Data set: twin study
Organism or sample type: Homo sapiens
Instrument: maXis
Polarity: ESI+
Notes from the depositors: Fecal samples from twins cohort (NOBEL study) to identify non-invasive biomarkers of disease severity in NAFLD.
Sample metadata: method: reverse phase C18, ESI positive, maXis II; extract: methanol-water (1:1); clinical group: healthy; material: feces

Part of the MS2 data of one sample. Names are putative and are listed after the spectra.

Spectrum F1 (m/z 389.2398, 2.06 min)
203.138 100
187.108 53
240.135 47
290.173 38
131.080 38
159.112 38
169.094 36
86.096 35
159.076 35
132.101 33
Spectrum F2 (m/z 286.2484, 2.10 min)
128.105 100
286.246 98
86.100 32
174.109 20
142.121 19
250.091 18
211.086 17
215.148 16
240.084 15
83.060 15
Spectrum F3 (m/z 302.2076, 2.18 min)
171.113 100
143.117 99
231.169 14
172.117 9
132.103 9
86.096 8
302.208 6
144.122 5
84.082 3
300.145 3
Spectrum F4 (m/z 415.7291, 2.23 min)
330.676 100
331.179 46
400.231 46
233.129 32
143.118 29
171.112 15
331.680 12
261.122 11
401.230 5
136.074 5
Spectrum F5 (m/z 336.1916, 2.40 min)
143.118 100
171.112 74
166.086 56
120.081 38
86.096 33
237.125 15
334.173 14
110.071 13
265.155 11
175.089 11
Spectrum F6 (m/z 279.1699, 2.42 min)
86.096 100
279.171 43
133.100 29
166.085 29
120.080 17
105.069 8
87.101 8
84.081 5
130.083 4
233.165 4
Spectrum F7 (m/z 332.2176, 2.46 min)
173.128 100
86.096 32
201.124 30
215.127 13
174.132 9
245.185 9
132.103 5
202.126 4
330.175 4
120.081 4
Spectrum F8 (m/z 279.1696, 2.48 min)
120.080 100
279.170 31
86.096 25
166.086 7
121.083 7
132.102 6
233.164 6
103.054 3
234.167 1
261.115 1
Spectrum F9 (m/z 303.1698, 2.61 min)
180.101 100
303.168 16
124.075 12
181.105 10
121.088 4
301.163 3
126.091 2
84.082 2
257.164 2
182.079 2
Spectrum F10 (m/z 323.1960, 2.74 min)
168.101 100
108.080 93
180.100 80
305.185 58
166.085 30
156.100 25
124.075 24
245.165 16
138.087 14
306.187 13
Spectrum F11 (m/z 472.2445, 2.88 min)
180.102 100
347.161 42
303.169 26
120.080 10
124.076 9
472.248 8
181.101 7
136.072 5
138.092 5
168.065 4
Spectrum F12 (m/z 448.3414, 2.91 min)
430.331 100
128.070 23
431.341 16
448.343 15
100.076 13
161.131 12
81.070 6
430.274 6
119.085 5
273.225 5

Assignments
F1 (389.2398): C17H33N4O6+; most likely C17H32N4O6 as [M+H]+. No structure assigned.
Candidates for C17H32N4O6 [M+H]+, with the chance of each: CC(C)CC(NC(=O)C(C)NC(=O)C(CO)NC(=O)C(N)C(C)C)C(=O)O (in silico) 6%; CCC(C)C(NC(=O)C(C)NC(=O)C(CO)NC(=O)C(N)C(C)C)C(=O)O (in silico) 4%; other 90%
Annotated peaks: 290.173 C15H22N4O2+•; 203.138 C9H19N2O3+; 187.108 C11H13N3+•; 159.112 C7H15N2O2+; 159.076 C6H11N2O3+; 132.101 C6H14NO2+; 131.080 C5H11N2O2+; 86.096 C5H12N+
F2 (286.2484): Unassigned.
F3 (302.2076): C14H28N3O4+; most likely C14H27N3O4 as [M+H]+. No structure assigned.
Candidates for C14H27N3O4 [M+H]+, with the chance of each: Gly-Leu-Ile, CCC(C)C(NC(=O)C(CC(C)C)NC(=O)CN)C(=O)O 7%; Gly-Leu-Leu, CC(C)CC(NC(=O)C(CC(C)C)NC(=O)CN)C(=O)O 5%; CC(C)CC(N)C(=O)NCC(=O)NC(CC(C)C)C(=O)O 4%; Gly-Ile-Leu, CCC(C)C(NC(=O)CN)C(=O)NC(CC(C)C)C(=O)O 4%; Gly-Ile-Ile, CCC(C)C(NC(=O)C(NC(=O)CN)C(C)CC)C(=O)O 4%; other 76%
Annotated peaks: 302.208 precursor; 231.169 C11H23N2O3+ (C3H5NO lost); 171.113 C8H15N2O2+; 143.117 C7H15N2O+; 86.096 C5H12N+
F4 (415.7291): No confident match or formula.
F5 (336.1916): C17H26N3O4+; most likely C17H25N3O4 as [M+H]+. No structure assigned.
Candidates for C17H25N3O4 [M+H]+, with the chance of each: Gly-Leu-Phe, CC(C)CC(NC(=O)CN)C(=O)NC(Cc1ccccc1)C(=O)O 19%; Leu-Gly-Phe, CC(C)CC(N)C(=O)NCC(=O)NC(Cc1ccccc1)C(=O)O 5%; Val-Ala-Phe, CC(NC(=O)C(N)C(C)C)C(=O)NC(Cc1ccccc1)C(=O)O 4%; other 72%
Annotated peaks: 265.155 C17H19N3+•; 237.125 C15H15N3+•; 171.112 C8H15N2O2+; 166.086 C9H12NO2+; 143.118 C7H15N2O+; 120.081 C8H10N+; 110.071 C5H8N3+; 86.096 C5H12N+
F6 (279.1699): Ion formula C15H23N2O3+; adduct and structure open. Likely class: Carboxylic acids and derivatives.
Annotated peaks: 279.171 precursor; 233.165 C14H21N2O+ (CH2O2 lost); 166.085 C9H12NO2+; 133.100 C10H13+; 120.080 C8H10N+; 105.069 C8H9+; 86.096 C5H12N+; 84.081 C5H10N+
F7 (332.2176): C15H30N3O5+; most likely C15H29N3O5 as [M+H]+. No structure assigned. Likely class: Carboxylic acids and derivatives.
Candidates for C15H29N3O5 [M+H]+, with the chance of each: Ser-Leu-Leu, CC(C)CC(NC(=O)C(CC(C)C)NC(=O)C(N)CO)C(=O)O 23%; Ser-Leu-Ile, CCC(C)C(NC(=O)C(CC(C)C)NC(=O)C(N)CO)C(=O)O 9%; Ser-Ile-Leu, CCC(C)C(NC(=O)C(N)CO)C(=O)NC(CC(C)C)C(=O)O 7%; Ser-Ile-Ile, CCC(C)C(NC(=O)C(NC(=O)C(N)CO)C(C)CC)C(=O)O 5%; other 56%
Annotated peaks: 245.185 C12H25N2O3+ (C3H5NO2 lost); 215.127 C11H19O4+; 201.124 C9H17N2O3+; 173.128 C8H17N2O2+; 86.096 C5H12N+
F8 (279.1696): Ion formula C15H23N2O3+; adduct and structure open. Likely class: Carboxylic acids and derivatives.
Annotated peaks: 279.170 precursor; 233.164 C14H21N2O+ (CH2O2 lost); 166.086 C9H12NO2+; 132.102 C6H14NO2+; 120.080 C8H10N+; 86.096 C5H12N+
F9 (303.1698): Ion formula probably C17H23N2O3+.
Annotated peaks: 303.168 precursor; 180.101 C10H14NO2+; 124.075 C7H10NO+
F10 (323.1960): Ion formula probably C17H27N2O4+.
Annotated peaks: 305.185 C17H25N2O3+ (H2O lost); 245.165 C15H21N2O+ (C2H6O3 lost); 180.100 C10H14NO2+; 168.101 C9H14NO2+; 166.085 C9H12NO2+; 156.100 C8H14NO2+; 124.075 C7H10NO+; 108.080 C7H10N+
F11 (472.2445): No confident match or formula.
F12 (448.3414): Ion formula C27H46NO4+; adduct and structure open. Likely class: Steroids and steroid derivatives.
Annotated peaks: 448.343 precursor; 430.331 C27H44NO3+ (H2O lost); 161.131 C12H17+; 128.070 C6H10NO2+; 119.085 C9H11+; 81.070 C6H9+
